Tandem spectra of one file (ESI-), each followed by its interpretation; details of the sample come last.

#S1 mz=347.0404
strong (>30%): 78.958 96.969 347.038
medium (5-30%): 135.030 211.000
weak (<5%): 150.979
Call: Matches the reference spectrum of Inosine-5'-monophosphate. Formula C10H13N4O8P, ion [M-H]-, structure O=c1[nH]cnc2c1ncn2C1OC(COP(=O)(O)O)C(O)C1O. Elutes at 3.3 min. Collision energy 35.
Peak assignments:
- m/z 347.038 C10H12N4O8P- (precursor)
- m/z 211.000 C5H8O7P- (*C1OC(COP(=O)(O)O)C(O)C1O)
- m/z 150.979 C3H4O5P-
- m/z 135.030 C5H3N4O- (*n1cnc2c(=O)[nH]cnc21)
- m/z 96.969 H2O4P- dihydrogen phosphate
- m/z 78.958 O3P- metaphosphate

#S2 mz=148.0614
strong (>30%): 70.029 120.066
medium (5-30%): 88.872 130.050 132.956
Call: Tentative composition C5H10NO4-. (p = 0.78). Elutes at 3.3 min. Collision energy 35.
Possible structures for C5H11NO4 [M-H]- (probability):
- N-[1,3-dihydroxy-2-(hydroxymethyl)propan-2-yl]formamide, O=CNC(CO)(CO)CO 0.36
- N-(2,3,4-trihydroxybutyl)formamide, O=CNCC(O)C(O)CO 0.10
- N-(1,3,4-trihydroxybutan-2-yl)formamide, O=CNC(CO)C(O)CO 0.04
- something else 0.50
Peak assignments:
- m/z 130.050 C5H8NO3- loss of H2O
- m/z 120.066 C4H10NO3- loss of CO
- m/z 70.029 C3H4NO- loss of C2H6O3

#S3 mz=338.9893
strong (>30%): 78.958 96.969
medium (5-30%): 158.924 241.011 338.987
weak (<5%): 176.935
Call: Ion C6H13O12P2-, likely [M-H]- of C6H14O12P2; structure open. (p = 0.99). Elutes at 3.3 min. Collision energy 35.
Possible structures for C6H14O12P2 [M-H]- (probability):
- Fosfructose, O=P(O)(O)OCC1OC(O)(COP(=O)(O)O)C(O)C1O 0.30
- 1,6-di-O-phosphono-fructose, O=C(COP(=O)(O)O)C(O)C(O)C(O)COP(=O)(O)O 0.14
- Fructose 2,6-bisphosphate, O=P(O)(O)OCC1OC(CO)(OP(=O)(O)O)C(O)C1O 0.13
- something else 0.43
Peak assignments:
- m/z 338.987 C6H13O12P2- (precursor)
- m/z 241.011 C6H10O8P- loss of H3PO4
- m/z 96.969 H2O4P-
- m/z 78.958 O3P-

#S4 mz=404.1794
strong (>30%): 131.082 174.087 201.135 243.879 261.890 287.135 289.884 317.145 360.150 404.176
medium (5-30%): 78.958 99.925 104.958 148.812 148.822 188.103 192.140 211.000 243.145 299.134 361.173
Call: Ion C15H26N5O8-, likely [M-H]- of C15H27N5O8; structure open. Likely class: Polypeptides. (p = 0.97). Elutes at 3.3 min. Collision energy 35.
Possible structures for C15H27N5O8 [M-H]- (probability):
- CC(=O)NC(CO)C(=O)NC(C(=O)NC(CCCNC(N)=O)C(=O)O)C(C)O (in silico) 0.16
- CC(O)C(NC=O)C(=O)NC(C(=O)NC(CCCNC(N)=O)C(=O)O)C(C)O (in silico) 0.03
- CC(=O)NC(C(=O)NC(CO)C(=O)NC(CCCNC(N)=O)C(=O)O)C(C)O (in silico) 0.03
- something else 0.78
Peak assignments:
- m/z 404.176 C15H26N5O8- (precursor)
- m/z 360.150 C13H22N5O7- loss of C2H4O
- m/z 317.145 C12H21N4O6- loss of C3H5NO2
- m/z 299.134 C12H19N4O5-
- m/z 287.135 C11H19N4O5-
- m/z 243.145 C10H19N4O3-
- m/z 201.135 C8H17N4O2-
- m/z 188.103 C7H14N3O3-
- m/z 174.087 C6H12N3O3-
- m/z 131.082 C5H11N2O2-

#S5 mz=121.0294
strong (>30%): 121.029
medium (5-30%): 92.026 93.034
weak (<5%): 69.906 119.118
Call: The ion is C7H5O2-. (p = 0.99). Elutes at 3.2 min. Collision energy 35.
Possible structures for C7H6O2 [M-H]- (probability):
- 4-hydroxybenzaldehyde, O=Cc1ccc(O)cc1 0.07
- 2-Hydroxybenzaldehyde, O=Cc1ccccc1O 0.07
- 3-Hydroxybenzaldehyde, O=Cc1cccc(O)c1 0.07
- something else 0.79
Peak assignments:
- m/z 121.029 C7H5O2- (precursor)
- m/z 93.034 C6H5O- loss of CO
- m/z 92.026 C6H4O-•

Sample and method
Organism or sample type: Homo sapiens
MS platform: Thermo Fusion Tribrid Orbitrap
Run details: treatment: before FMT-AID; material: colon biopsy; clinical group: ulcerative colitis; factor: Pre-FMT; sample source: Biopsy; chromatography: Reversed phase; ACQUITY UPLC CSH C18 (100 x 1 mm, 1.7 um)
Title: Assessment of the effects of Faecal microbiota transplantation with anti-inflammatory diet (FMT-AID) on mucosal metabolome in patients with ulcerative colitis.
